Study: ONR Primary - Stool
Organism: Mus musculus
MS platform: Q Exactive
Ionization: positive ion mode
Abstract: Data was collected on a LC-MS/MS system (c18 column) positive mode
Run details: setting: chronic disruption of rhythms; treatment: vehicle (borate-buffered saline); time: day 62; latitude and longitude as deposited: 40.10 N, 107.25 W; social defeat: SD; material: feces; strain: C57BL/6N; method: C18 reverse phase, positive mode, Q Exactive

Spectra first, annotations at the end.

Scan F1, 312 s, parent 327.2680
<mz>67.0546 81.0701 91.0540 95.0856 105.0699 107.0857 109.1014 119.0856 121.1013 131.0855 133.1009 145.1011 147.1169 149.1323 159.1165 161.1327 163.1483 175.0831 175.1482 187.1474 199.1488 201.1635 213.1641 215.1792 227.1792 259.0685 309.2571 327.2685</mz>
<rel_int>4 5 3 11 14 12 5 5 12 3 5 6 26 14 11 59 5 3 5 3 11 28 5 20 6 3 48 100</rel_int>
<ann>"C5H7+" "C6H9+" "C7H7+" "C7H11+" "C8H9+" "C8H11+" "C8H13+" "C9H11+" "C9H13+" "C10H11+" "C10H13+" "C11H13+" "C11H15+" "C11H17+" "C12H15+" "C12H17+" "C12H19+" "" "C13H19+" "C14H19+" "C15H19+" "C15H21+" "C16H21+" "C16H23+" "C17H23+" "" "C23H33+ (loss of H2O)" "precursor"</ann>
Scan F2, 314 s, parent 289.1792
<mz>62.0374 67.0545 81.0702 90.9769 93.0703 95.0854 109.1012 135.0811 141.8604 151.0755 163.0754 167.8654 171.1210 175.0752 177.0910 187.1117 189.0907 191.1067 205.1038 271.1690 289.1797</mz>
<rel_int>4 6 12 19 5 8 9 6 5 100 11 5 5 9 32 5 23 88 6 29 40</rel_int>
<ann>"" "C5H7+" "C6H9+" "" "C7H9+" "C7H11+" "C8H13+" "C9H11O+" "" "C9H11O2+" "C10H11O2+" "" "" "C11H11O2+" "C11H13O2+" "C13H15O+" "C12H13O2+" "C12H15O2+ (loss of C6H10O)" "" "C18H23O2+ (loss of H2O)" "precursor"</ann>
Scan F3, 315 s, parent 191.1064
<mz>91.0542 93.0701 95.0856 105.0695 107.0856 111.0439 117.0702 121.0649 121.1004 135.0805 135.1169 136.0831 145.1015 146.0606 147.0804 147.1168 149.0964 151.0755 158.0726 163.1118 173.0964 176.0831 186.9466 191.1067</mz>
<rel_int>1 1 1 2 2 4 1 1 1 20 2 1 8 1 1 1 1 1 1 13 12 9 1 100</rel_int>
<ann>"C7H7+" "C7H9+ (loss of C5H6O2)" "C7H11+ (loss of C5H4O2)" "C8H9+ (loss of C4H6O2)" "C8H11+ (loss of C4H4O2)" "C6H7O2+ (loss of C6H8)" "C9H9+ (loss of C3H6O2)" "C8H9O+ (loss of C4H6O)" "C9H13+ (loss of C3H2O2)" "C9H11O+ (loss of C3H4O)" "C10H15+ (loss of C2O2)" "" "C11H13+ (loss of CH2O2)" "" "C10H11O+ (loss of C2H4O)" "C11H15+ (loss of CO2)" "C10H13O+ (loss of C2H2O)" "C9H11O2+ (loss of C3H4)" "" "C11H15O+ (loss of CO)" "C12H13O+ (loss of H2O)" "C11H12O2+•" "" "precursor"</ann>
Scan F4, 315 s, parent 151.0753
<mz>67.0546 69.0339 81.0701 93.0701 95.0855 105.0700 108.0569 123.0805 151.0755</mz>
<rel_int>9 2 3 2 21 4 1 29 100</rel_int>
<ann>"C5H7+ (loss of C4H4O2)" "C4H5O+ (loss of C5H6O)" "C6H9+ (loss of C3H2O2)" "C7H9+ (loss of C2H2O2)" "C7H11+ (loss of C2O2)" "C8H9+ (loss of CH2O2)" "" "C8H11O+ (loss of CO)" "precursor"</ann>
Scan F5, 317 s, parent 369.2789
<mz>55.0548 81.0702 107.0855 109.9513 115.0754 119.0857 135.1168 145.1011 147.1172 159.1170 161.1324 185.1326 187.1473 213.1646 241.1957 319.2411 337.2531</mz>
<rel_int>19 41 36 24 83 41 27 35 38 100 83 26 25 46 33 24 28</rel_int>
<ann>"C4H7+" "C6H9+" "C8H11+" "" "C6H11O2+" "C9H11+" "C10H15+" "C11H13+" "C11H15+" "C12H15+" "C12H17+" "C14H17+" "C14H19+" "C16H21+" "C18H25+" "C24H31+ (loss of CH6O2)" "C24H33O+ (loss of CH4O)"</ann>
Scan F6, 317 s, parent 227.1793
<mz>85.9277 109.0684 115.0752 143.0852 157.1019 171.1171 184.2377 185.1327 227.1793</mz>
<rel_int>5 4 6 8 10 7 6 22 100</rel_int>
<ann>"" "" "" "C11H11+ (loss of C6H12)" "C12H13+ (loss of C5H10)" "C13H15+ (loss of C4H8)" "" "C14H17+ (loss of C3H6)" "precursor"</ann>
Scan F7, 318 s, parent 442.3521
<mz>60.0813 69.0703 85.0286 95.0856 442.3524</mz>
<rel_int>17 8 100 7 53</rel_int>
<ann>"C3H10N+" "C5H9+" "C4H5O2+" "C7H11+" "precursor"</ann>
Scan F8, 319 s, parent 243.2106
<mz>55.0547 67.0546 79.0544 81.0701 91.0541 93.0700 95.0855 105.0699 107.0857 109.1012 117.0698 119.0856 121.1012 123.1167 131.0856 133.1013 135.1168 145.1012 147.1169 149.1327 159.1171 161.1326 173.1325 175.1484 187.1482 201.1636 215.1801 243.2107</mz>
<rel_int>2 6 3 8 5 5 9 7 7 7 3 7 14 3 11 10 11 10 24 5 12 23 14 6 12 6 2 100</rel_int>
<ann>"C4H7+" "C5H7+" "C6H7+" "C6H9+" "C7H7+" "C7H9+" "C7H11+" "C8H9+" "C8H11+" "C8H13+" "C9H9+" "C9H11+" "C9H13+" "C9H15+" "C10H11+" "C10H13+" "C10H15+" "C11H13+ (loss of C7H14)" "C11H15+ (loss of C7H12)" "C11H17+ (loss of C7H10)" "C12H15+ (loss of C6H12)" "C12H17+ (loss of C6H10)" "C13H17+ (loss of C5H10)" "C13H19+ (loss of C5H8)" "C14H19+ (loss of C4H8)" "C15H21+ (loss of C3H6)" "C16H23+ (loss of C2H4)" "precursor"</ann>

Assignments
F1 (327.2680): Composition C23H35O+; not identified further. Likely class: Steroids and steroid derivatives. Estimated probability 1.00.
Candidates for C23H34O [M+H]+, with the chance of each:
  C=C1C=CCC23CCC4C(CCC5CC(O)CCC54C)C2CCC13, p=0.07
  C#CC(C)C1CCC2C3CC=C4CC(O)CCC4(C)C3CCC12C, p=0.06
  CC1CC(O)CC2CCC3=C4CCC5CCCCC5C4=CCC3C12, p=0.03
  none of these, p=0.84
F2 (289.1792): Composition C18H25O3+; not identified further.
F3 (191.1064): Composition C12H15O2+; not identified further. Estimated probability 1.00.
F4 (151.0753): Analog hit: 4-Methylcatechol | Cc1ccc(O)c(O)c1 | [M+H]+ | delta +26.0157 | +C2H2. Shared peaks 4, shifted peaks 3. So [M+H]+ of C9H10O2. Reads as C2H2 more (two carbons and a double bond). The scaffold is a hypothesis. Co-elutes with F2, which gives this ion as a fragment: possibly formed in the source.
F5 (369.2789): Composition C25H37O2+; not identified further.
F6 (227.1793): Composition C17H23+; not identified further. Estimated probability 0.96.
F7 (442.3521): Level 3: CAR 18:1;O | C25H47NO5 | [M+H]+.
F8 (243.2106): Composition C18H27+; not identified further.
Candidates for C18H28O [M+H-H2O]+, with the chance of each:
  CCC=CCC=CCC=CC=CC(O)CC=CCC (in silico), p=0.04
  CCC=CCC=CC=CC(O)CC=CCC=CCC (in silico), p=0.03
  CCC=CCC=CCC=CCC=CC=CC(O)CC (in silico), p=0.03
  none of these, p=0.90
